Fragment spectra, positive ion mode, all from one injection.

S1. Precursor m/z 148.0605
84.045=100 [C4H6NO+ (CH2O2 + H2O lost)]  102.055=27 [C4H8NO2+ (CH2O2 lost)]  130.050=14 [C5H8NO3+ (H2O lost)]
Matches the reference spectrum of glutamic acid. Formula C5H9NO4, ion [M+H]+, structure NC(CCC(=O)O)C(=O)O. A positional isomer or stereoisomer could give the same spectrum. Elutes at 0.3 min.

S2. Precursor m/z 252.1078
56.050=12 [C3H6N+]  69.034=6 [C4H5O+]  74.061=17 [C3H8NO+]  85.029=7 [C4H5O2+]  86.060=6 [C4H8NO+]  87.032=5  90.055=42 [C3H8NO2+]  97.029=30 [C5H5O2+]
99.045=5 [C5H7O2+]  102.055=62 [C4H8NO2+]  112.040=7 [C5H6NO2+]  122.060=5 [C7H8NO+]  126.055=4 [C6H8NO2+]  127.039=14 [C6H7O3+]  143.058=20  161.068=11
168.066=10 [C8H10NO3+ (CH8O4 lost)]  170.081=21 [C8H12NO3+ (CH6O4 lost)]  188.092=49 [C8H14NO4+ (CH2O2 + H2O lost)]  206.104=6  216.087=100 [C9H14NO5+ (2 H2O lost)]  234.097=86 [C9H16NO6+ (H2O lost)]
Likely formula C9H17NO7 ([M+H]+, ion C9H18NO7+). Class: Carboxylic acids and derivatives. Confidence 0.99. Elutes at 0.3 min.
Chance of each structure for C9H17NO7 [M+H]+: N-(1-Deoxy-1-fructosyl)alanine, CC(NCC1(O)OC(CO)C(O)C1O)C(=O)O 0.17; N-(1-deoxy-fructopyranos-1-yl)-alanine betaine, CC(NCC1(O)OCC(O)C(O)C1O)C(=O)O 0.11; CC(NCC(=O)C(O)C(O)C(O)CO)C(=O)O 0.06; CC(NC(C=O)C(O)C(O)C(O)CO)C(=O)O 0.04; CC(NC1(CO)OCC(O)C(O)C1O)C(=O)O 0.04; not listed 0.58

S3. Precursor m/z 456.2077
69.034=14 [C4H5O+]  81.034=9 [C5H5O+]  85.029=34 [C4H5O2+]  86.097=50 [C5H12N+]  87.044=5 [C4H7O2+]  88.040=23 [C3H6NO2+]  97.029=18 [C5H5O2+]  99.044=5 [C5H7O2+]
127.039=18 [C6H7O3+]  132.102=46 [C6H14NO2+]  143.057=8  144.102=14 [C7H14NO2+]  145.050=5 [C6H9O4+]  174.076=20 [C7H12NO4+]  210.113=24 [C11H16NO3+]  212.128=15 [C11H18NO3+]
222.862=5  222.886=6  230.116=5  230.139=70 [C11H20NO4+]  240.123=6 [C12H18NO4+]  248.149=13 [C11H22NO5+]  258.134=60 [C12H20NO5+]  272.149=7 [C13H22NO5+]
274.127=5  276.144=100 [C12H22NO6+]  290.160=5  300.144=6  305.110=7 [C9H21O11+]  318.154=22  374.180=6  392.191=12
402.175=13  410.200=7  420.187=29 [C18H30NO10+ (2 H2O lost)]  438.196=8
Likely formula C18H33NO12 ([M+H]+, ion C18H34NO12+). Confidence 0.98. Elutes at 0.3 min.

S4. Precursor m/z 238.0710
53.039=4 [C4H5+]  76.040=8 [C2H6NO2+]  81.034=25 [C5H5O+]  84.045=22 [C4H6NO+]  88.040=8 [C3H6NO2+]  96.045=4 [C5H6NO+]  97.029=27 [C5H5O2+]  108.045=8 [C6H6NO+]
109.029=100 [C6H5O2+]  114.055=17 [C5H8NO2+]  126.055=15 [C6H8NO2+]  128.071=5  130.050=7 [C5H8NO3+]  136.039=5 [C7H6NO2+]  136.076=9 [C8H10NO+]  142.050=15 [C6H8NO3+ (C5H4O2 lost)]
146.060=8 [C9H8NO+ (C2H4O4 lost)]  147.044=8 [C9H7O2+ (C2H5NO3 lost)]  154.050=65 [C7H8NO3+ (C4H4O2 lost)]  164.071=66 [C9H10NO2+ (C2H2O3 lost)]  174.055=7 [C10H8NO2+ (CH2O2 + H2O lost)]  192.066=96 [C10H10NO3+ (CH2O2 lost)]  202.071=7  210.076=8 [C10H12NO4+ (CO lost)]
220.081=4  221.248=8  238.071=63 [C11H12NO5+ (precursor)]
Likely formula C11H11NO5 ([M+H]+, ion C11H12NO5+). Confidence 0.79. Elutes at 0.3 min.
Chance of each structure for C11H11NO5 [M+H]+: O=C(CN1C(=O)CCC1C(=O)O)c1ccco1 0.38; not listed 0.62

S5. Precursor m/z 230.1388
55.019=3 [C3H3O+]  56.050=2 [C3H6N+]  68.050=1 [C4H6N+]  69.034=4 [C4H5O+]  69.071=6 [C5H9+]  70.066=7 [C4H8N+]  71.050=2 [C4H7O+]  72.045=2 [C3H6NO+]
73.029=2 [C3H5O2+]  81.034=2 [C5H5O+]  85.029=5 [C4H5O2+]  86.061=2 [C4H8NO+]  86.097=24 [C5H12N+]  88.112=3 [C5H14N+]  97.029=5 [C5H5O2+]  98.060=3 [C5H8NO+]
98.097=31 [C6H12N+]  99.044=3 [C5H7O2+]  100.113=3 [C6H14N+]  113.024=3 [C5H5O3+]  126.055=3 [C6H8NO2+]  127.039=4 [C6H7O3+]  128.107=11 [C7H14NO+]  129.079=3
138.055=2  140.107=2 [C8H14NO+ (C3H6O3 lost)]  152.107=2 [C9H14NO+ (C2H6O3 lost)]  170.117=5  174.077=1 [C7H12NO4+ (C4H8 lost)]  184.110=3  184.133=6 [C10H18NO2+ (CH2O2 lost)]  194.082=1
212.092=2  212.128=7 [C11H18NO3+ (H2O lost)]  224.278=2  230.139=100 [C11H20NO4+ (precursor)]
The ion is C11H20NO4+. Confidence 0.99. Elutes at 0.3 min.

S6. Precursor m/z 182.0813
91.055=9 [C7H7+ (C2H5NO3 lost)]  108.045=5  119.049=26 [C8H7O+ (CH5NO2 lost)]  123.044=43 [C7H7O2+ (C2H5NO lost)]  130.982=5  136.040=6  136.076=100 [C8H10NO+ (CH2O2 lost)]  147.044=20 [C9H7O2+ (H2O + NH3 lost)]
154.050=78  159.013=23  165.055=35 [C9H9O3+ (NH3 lost)]  182.080=4 [C9H12NO3+ (precursor)]
Formula C9H11NO3, ion [M+H]+. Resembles Tyrosine (NC(Cc1ccc(O)cc1)C(=O)O) but not peak for peak; possibly an isomer. Elutes at 0.4 min.

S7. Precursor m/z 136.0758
91.055=100 [C7H7+ (CH3NO lost)]  109.011=5  118.065=4 [C8H8N+ (H2O lost)]  119.049=39 [C8H7O+ (NH3 lost)]  136.076=40 [C8H10NO+ (precursor)]
The ion is C8H10NO+. May be an in-source fragment. Confidence 1.00. Elutes at 0.4 min.

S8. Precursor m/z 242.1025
137.084=16 [C8H11NO+•]  150.091=6 [C9H12NO+ (C2H4O4 lost)]  151.099=5  152.070=9 [C8H10NO2+ (C3H6O3 lost)]  153.078=23 [C8H11NO2+•]  178.086=5 [C10H12NO2+ (CH2O2 + H2O lost)]  180.102=100 [C10H14NO2+ (CH2O3 lost)]  196.097=8 [C10H14NO3+ (CH2O2 lost)]
224.091=6 [C11H14NO4+ (H2O lost)]  242.102=31 [C11H16NO5+ (precursor)]
Likely formula C11H15NO5 ([M+H]+, ion C11H16NO5+). Confidence 0.93. Elutes at 0.4 min.
Chance of each structure for C11H15NO5 [M+H]+: Cc1ncc(COC(=O)C(C)O)c(CO)c1O 0.10; COc1ncc(C(O)C(O)CC(=O)O)cc1C 0.04; Cc1ncc(CC(C)(O)C(=O)O)c(CO)c1O (in silico) 0.04; not listed 0.82

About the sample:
Listed for the study as a whole: Botrytis cinerea, Bacillus subtilis
Instrument: Q Exactive HF
Preparation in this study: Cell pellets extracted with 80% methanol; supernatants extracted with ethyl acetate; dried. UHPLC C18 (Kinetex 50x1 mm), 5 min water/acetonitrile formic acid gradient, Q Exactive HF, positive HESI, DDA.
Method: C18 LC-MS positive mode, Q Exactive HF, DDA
Project: Botrytis-Bacillus - Interaction
